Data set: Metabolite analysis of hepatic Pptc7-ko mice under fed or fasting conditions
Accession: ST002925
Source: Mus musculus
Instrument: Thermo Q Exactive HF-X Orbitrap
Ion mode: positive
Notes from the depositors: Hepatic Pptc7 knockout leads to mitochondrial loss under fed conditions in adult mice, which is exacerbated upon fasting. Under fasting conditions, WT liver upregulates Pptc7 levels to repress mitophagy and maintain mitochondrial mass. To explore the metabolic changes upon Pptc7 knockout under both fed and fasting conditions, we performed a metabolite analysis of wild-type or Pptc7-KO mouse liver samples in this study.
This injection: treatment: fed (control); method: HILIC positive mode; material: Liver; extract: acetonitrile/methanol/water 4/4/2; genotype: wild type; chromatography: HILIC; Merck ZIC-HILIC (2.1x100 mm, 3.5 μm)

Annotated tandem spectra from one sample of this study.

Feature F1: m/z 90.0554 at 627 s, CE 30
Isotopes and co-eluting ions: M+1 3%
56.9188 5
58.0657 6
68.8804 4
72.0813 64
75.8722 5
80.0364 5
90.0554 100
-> Not annotated.

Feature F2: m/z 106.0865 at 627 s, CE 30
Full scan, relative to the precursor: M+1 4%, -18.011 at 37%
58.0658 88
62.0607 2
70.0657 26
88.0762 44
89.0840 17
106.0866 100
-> C4H12NO2+; most likely C4H11NO2 as [M+H]+. No structure assigned. (p = 0.99).
Peaks:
58.0658 C3H8N+ loss of CH4O2
70.0657 C4H8N+ loss of 2 H2O
88.0762 C4H10NO+ loss of H2O
106.0866 precursor
Candidates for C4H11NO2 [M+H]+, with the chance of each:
Diethanolamine, OCCNCCO 20%
none of these 80%

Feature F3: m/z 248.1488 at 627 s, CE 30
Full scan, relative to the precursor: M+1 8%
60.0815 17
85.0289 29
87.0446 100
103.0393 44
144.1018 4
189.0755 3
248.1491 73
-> The ion is C11H22NO5+. Class: Fatty Acyls. (p = 1.00).
Peaks:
60.0815 C3H10N+ loss of C8H12O5
85.0289 C4H5O2+ loss of C7H17NO3
87.0446 C4H7O2+ loss of C7H15NO3
103.0393 C4H7O3+ loss of C7H15NO2
144.1018 C7H14NO2+ loss of C4H8O3
248.1491 precursor

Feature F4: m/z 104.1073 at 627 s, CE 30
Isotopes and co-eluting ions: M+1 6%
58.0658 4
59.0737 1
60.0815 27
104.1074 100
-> Best structure, with high confidence: Choline, C[N+](C)(C)CCO (C5H14NO, [M]+). Class: Organonitrogen compounds. (p = 0.93).
Peaks:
58.0658 C3H8N+ dimethyliminium
60.0815 C3H10N+ protonated trimethylamine
104.1074 precursor
Candidates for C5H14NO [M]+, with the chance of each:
Choline, C[N+](C)(C)CCO 93%
none of these 7%

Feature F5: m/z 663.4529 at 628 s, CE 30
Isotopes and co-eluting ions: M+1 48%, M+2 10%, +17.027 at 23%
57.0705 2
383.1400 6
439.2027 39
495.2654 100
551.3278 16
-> No annotation.

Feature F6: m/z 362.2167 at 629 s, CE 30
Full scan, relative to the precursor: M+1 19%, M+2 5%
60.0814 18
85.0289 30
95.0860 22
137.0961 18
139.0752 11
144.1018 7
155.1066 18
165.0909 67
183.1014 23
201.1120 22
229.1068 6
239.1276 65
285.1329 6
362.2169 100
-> Lipid CAR 10:1;O3 (C17H31NO7, [M+H]+); chains and positions are not fixed. (p = 0.95).
Peaks:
60.0814 C3H10N+
85.0289 C4H5O2+
95.0860 C7H11+
137.0961 C9H13O+
139.0752 C8H11O2+
144.1018 C7H14NO2+
155.1066 C9H15O2+
165.0909 C10H13O2+ loss of C7H19NO5
183.1014 C10H15O3+ loss of C7H17NO4
201.1120 C10H17O4+ loss of C7H15NO3
229.1068 C11H17O5+ loss of C6H15NO2
285.1329 C14H21O6+ loss of C3H11NO
362.2169 precursor

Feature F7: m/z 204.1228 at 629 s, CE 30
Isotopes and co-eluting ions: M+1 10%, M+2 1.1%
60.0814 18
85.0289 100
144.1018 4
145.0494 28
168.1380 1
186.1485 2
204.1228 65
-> The ion is C9H18NO4+. Class: Carboxylic acids and derivatives. (p = 1.00).
Peaks:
60.0814 C3H10N+ loss of C6H8O4
85.0289 C4H5O2+ loss of C5H13NO2
144.1018 C7H14NO2+ loss of C2H4O2
145.0494 C6H9O4+ loss of C3H9N
204.1228 precursor

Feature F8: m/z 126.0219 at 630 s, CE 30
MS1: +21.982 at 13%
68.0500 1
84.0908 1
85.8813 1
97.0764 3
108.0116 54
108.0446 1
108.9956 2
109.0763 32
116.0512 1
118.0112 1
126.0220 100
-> Best structure, with high confidence: Taurine, NCCS(=O)(=O)O (C2H7NO3S, [M+H]+). Class: Organic sulfonic acids and derivatives. (p = 0.95).
Peaks:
108.0116 C2H6NO2S+ loss of H2O
126.0220 precursor
Candidates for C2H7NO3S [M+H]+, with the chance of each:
Taurine, NCCS(=O)(=O)O 95%
none of these 5%

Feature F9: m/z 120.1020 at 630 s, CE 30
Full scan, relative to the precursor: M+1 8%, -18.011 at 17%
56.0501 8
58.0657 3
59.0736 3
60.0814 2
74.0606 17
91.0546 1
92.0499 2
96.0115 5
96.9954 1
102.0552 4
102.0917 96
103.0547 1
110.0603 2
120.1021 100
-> The ion is C5H14NO2+. (p = 0.99).
Peaks:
56.0501 C3H6N+ loss of C2H8O2
74.0606 C3H8NO+ loss of C2H6O
102.0917 C5H12NO+ loss of H2O
120.1021 precursor

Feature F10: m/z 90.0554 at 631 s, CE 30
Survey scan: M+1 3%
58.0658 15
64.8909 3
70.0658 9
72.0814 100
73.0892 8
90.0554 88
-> Unknown.

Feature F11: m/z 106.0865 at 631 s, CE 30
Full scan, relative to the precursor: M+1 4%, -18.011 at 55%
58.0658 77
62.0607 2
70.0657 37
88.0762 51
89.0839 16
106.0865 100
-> C4H12NO2+; most likely C4H11NO2 as [M+H]+. No structure assigned. (p = 0.99).
Peaks:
58.0658 C3H8N+ loss of CH4O2
70.0657 C4H8N+ loss of 2 H2O
88.0762 C4H10NO+ loss of H2O
106.0865 precursor
Candidates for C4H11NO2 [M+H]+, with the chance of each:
Diethanolamine, OCCNCCO 20%
none of these 80%

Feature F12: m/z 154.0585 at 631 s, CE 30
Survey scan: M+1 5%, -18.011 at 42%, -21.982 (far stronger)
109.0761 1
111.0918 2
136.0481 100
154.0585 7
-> The ion is C4H9N3NaO2+. Class: Carboxylic acids and derivatives. (p = 0.92).
Peaks:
136.0481 C4H7N3NaO+ loss of H2O
154.0585 precursor
Candidates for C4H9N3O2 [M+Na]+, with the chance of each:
Creatine, CN(CC(=O)O)C(=N)N 32%
none of these 68%

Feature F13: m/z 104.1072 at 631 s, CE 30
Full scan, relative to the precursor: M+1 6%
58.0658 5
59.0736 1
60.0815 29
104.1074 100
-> Best structure, with high confidence: Choline, C[N+](C)(C)CCO (C5H14NO, [M]+). Class: Organonitrogen compounds. (p = 0.93).
Peaks:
58.0658 C3H8N+ dimethyliminium
60.0815 C3H10N+ protonated trimethylamine
104.1074 precursor
Candidates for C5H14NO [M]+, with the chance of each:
Choline, C[N+](C)(C)CCO 93%
none of these 7%

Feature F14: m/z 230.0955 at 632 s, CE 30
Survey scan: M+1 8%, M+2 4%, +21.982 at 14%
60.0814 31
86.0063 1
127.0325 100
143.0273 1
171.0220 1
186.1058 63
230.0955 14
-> The ion is C9H16N3O2S+. Class: Carboxylic acids and derivatives. (p = 1.00).
Peaks:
60.0814 C3H10N+ loss of C6H6N2O2S
127.0325 C5H7N2S+ loss of C4H9NO2
186.1058 C8H16N3S+ loss of CO2
230.0955 precursor

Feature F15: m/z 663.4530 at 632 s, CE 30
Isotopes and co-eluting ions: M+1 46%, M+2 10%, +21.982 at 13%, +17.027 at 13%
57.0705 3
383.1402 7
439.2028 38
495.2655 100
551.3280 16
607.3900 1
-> Level 2: Tris(2,4-di-tert-butylphenyl)phosphate | C42H63O4P | [M+H]+ | CC(C)(C)c1ccc(OP(=O)(Oc2ccc(C(C)(C)C)cc2C(C)(C)C)Oc2ccc(C(C)(C)C)cc2C(C)(C)C)c(C(C)(C)C)c1 Isomers are not excluded. Compound class: Organic phosphoric acids and derivatives.
Peaks:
383.1402 C22H24O4P+
439.2028 C26H32O4P+
495.2655 C30H40O4P+ loss of C12H24
551.3280 C34H48O4P+ loss of C8H16
607.3900 C38H56O4P+ loss of C4H8

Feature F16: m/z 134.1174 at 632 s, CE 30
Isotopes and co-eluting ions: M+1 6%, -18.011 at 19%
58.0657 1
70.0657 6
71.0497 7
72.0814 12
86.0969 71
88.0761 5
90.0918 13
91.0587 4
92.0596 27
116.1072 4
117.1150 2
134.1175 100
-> The ion is C6H16NO2+. (p = 0.97).
Peaks:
70.0657 C4H8N+ loss of C2H8O2
71.0497 C4H7O+ loss of C2H9NO
72.0814 C4H10N+ loss of C2H6O2
86.0969 C5H12N+ loss of CH4O2
88.0761 C4H10NO+ loss of C2H6O
90.0918 C4H12NO+ loss of C2H4O
116.1072 C6H14NO+ loss of H2O
134.1175 precursor
Candidates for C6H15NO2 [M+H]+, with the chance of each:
N,N-diethyl-2-hydroxyethanamine oxide, CC[N+]([O-])(CC)CCO (in silico) 9%
Ethyl diethanolamine, CCN(CCO)CCO 5%
none of these 86%

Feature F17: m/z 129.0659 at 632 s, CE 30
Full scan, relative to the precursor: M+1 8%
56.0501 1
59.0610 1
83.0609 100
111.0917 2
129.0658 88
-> C5H9N2O2+; most likely C5H8N2O2 as [M+H]+. No structure assigned. Class: Carboxylic acids and derivatives. (p = 0.93).
Peaks:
83.0609 C4H7N2+ loss of CH2O2
129.0658 precursor

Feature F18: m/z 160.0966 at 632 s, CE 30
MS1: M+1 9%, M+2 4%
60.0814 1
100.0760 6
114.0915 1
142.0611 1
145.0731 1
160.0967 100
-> C7H14NO3+; most likely C7H13NO3 as [M+H]+. No structure assigned. (p = 0.83).
Peaks:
60.0814 C3H10N+ loss of C4H4O3
100.0760 C5H10NO+ loss of C2H4O2
114.0915 C6H12NO+ loss of CH2O2
160.0967 precursor

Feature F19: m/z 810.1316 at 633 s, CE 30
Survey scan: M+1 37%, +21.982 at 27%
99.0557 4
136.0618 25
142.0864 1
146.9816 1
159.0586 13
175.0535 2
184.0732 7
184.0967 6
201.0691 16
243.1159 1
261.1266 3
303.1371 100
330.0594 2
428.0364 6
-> Level 2: Acetyl-CoA | C23H38N7O17P3S | [M+H]+ | CC(=O)SCCNC(=O)CCNC(=O)C(O)C(C)(C)COP(=O)(O)OP(=O)(O)OCC1OC(n2cnc3c(N)ncnc32)C(O)C1OP(=O)(O)O Regioisomers cannot be ruled out by MS2. (Lipids and lipid-like molecules / Fatty Acyls).
Peaks:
136.0618 C5H6N5+ protonated adenine
159.0586 C6H11N2OS+

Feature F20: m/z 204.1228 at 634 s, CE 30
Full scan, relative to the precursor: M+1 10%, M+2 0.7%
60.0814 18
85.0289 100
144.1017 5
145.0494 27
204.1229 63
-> The ion is C9H18NO4+. Class: Carboxylic acids and derivatives. (p = 1.00).
Peaks:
60.0814 C3H10N+ loss of C6H8O4
85.0289 C4H5O2+ loss of C5H13NO2
144.1017 C7H14NO2+ loss of C2H4O2
145.0494 C6H9O4+ loss of C3H9N
204.1229 precursor

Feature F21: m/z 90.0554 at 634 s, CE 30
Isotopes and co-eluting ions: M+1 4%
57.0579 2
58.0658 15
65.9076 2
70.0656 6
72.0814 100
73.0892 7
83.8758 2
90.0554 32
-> Unknown.

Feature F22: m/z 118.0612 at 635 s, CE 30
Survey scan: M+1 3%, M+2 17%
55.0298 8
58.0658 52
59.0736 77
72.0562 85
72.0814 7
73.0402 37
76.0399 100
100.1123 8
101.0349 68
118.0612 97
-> C3H8N3O2+; most likely C3H7N3O2 as [M+H]+. No structure assigned. Class: Carboxylic acids and derivatives. (p = 1.00).
Peaks:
55.0298 C2H3N2+ loss of CH5NO2
73.0402 C2H5N2O+ loss of CH3NO
76.0399 C2H6NO2+ loss of CH2N2
101.0349 C3H5N2O2+ loss of NH3
118.0612 precursor

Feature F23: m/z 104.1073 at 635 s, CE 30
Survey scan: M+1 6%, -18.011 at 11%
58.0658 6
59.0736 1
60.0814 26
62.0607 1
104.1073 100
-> Best structure, with high confidence: Choline, C[N+](C)(C)CCO (C5H14NO, [M]+). Class: Organonitrogen compounds. (p = 0.93).
Peaks:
58.0658 C3H8N+ dimethyliminium
60.0814 C3H10N+ protonated trimethylamine
104.1073 precursor
Candidates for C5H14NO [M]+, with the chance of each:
Choline, C[N+](C)(C)CCO 93%
none of these 7%

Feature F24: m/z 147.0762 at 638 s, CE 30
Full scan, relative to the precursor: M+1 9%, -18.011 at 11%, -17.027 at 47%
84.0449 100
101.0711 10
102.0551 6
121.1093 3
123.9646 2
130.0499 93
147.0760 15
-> Level 2: Glutamine | C5H10N2O3 | [M+H]+ | NC(=O)CCC(N)C(=O)O. (Carboxylic acids and derivatives).
Peaks:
84.0449 C4H6NO+ loss of CH5NO2
101.0711 C4H9N2O+ loss of CH2O2
102.0551 C4H8NO2+ loss of CH3NO
130.0499 C5H8NO3+ loss of NH3
147.0760 precursor

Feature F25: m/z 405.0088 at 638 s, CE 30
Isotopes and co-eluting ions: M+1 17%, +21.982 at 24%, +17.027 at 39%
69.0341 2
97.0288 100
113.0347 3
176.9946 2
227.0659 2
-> Putatively Uridine 5'-diphosphate (C9H14N2O12P2, [M+H]+): O=c1ccn(C2OC(COP(=O)(O)OP(=O)(O)O)C(O)C2O)c(=O)[nH]1. Class: Nucleosides, nucleotides, and analogues > Pyrimidine nucleotides.
Peaks:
69.0341 C4H5O+
97.0288 C5H5O2+
113.0347 C4H5N2O2+
176.9946 C5H6O5P+

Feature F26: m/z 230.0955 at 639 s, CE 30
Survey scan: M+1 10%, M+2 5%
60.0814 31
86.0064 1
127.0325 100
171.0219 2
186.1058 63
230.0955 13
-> The ion is C9H16N3O2S+. Class: Carboxylic acids and derivatives. (p = 1.00).
Peaks:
60.0814 C3H10N+ loss of C6H6N2O2S
127.0325 C5H7N2S+ loss of C4H9NO2
186.1058 C8H16N3S+ loss of CO2
230.0955 precursor

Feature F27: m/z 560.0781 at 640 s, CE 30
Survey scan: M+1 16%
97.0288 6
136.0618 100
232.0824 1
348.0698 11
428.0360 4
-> [M+H]+ of C15H23N5O14P2: Adenosine 5'-diphosphoribose, Nc1ncnc2c1ncn2C1OC(COP(=O)(O)OP(=O)(O)OCC(O)C(O)C(O)C=O)C(O)C1O, or an isomer much like it. Class: Purine nucleotides. (p = 1.00).
Peaks:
97.0288 C5H5O2+
136.0618 C5H6N5+
Candidates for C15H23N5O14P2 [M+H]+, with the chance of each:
Adenosine 5'-diphosphoribose, Nc1ncnc2c1ncn2C1OC(COP(=O)(O)OP(=O)(O)OCC2OC(O)C(O)C2O)C(O)C1O 13%
none of these 87%

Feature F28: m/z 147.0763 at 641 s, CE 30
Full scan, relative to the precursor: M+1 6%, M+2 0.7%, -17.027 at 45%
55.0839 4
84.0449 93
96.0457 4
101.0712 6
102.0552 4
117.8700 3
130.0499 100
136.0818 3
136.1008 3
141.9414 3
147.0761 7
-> Best structure, with high confidence: Glutamine, NC(=O)CCC(N)C(=O)O (C5H10N2O3, [M+H]+). Class: Carboxylic acids and derivatives. (p = 0.91).
Peaks:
84.0449 C4H6NO+ loss of CH5NO2
101.0712 C4H9N2O+ loss of CH2O2
102.0552 C4H8NO2+ loss of CH3NO
130.0499 C5H8NO3+ loss of NH3
147.0761 precursor
Candidates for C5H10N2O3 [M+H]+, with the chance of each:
Glutamine, NC(=O)CCC(N)C(=O)O 91%
none of these 9%

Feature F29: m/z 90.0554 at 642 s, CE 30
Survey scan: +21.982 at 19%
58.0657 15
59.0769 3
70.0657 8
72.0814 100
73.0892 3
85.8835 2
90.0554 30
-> Not annotated.

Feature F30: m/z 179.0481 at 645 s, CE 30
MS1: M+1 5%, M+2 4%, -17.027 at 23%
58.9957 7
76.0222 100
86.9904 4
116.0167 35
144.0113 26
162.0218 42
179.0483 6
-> [M+H]+ of Cys-gly (C5H10N2O3S); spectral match. NC(CS)C(O)=NCC(=O)O. Compound class: Organic acids and derivatives / Carboxylic acids and derivatives.
Peaks:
58.9957 C2H3S+ loss of C3H8N2O3
76.0222 C2H6NS+ loss of C3H5NO3
86.9904 C3H3OS+ loss of C2H8N2O2
116.0167 C4H6NOS+ loss of CH5NO2
144.0113 C5H6NO2S+ loss of H2O + NH3
162.0218 C5H8NO3S+ loss of NH3
179.0483 precursor
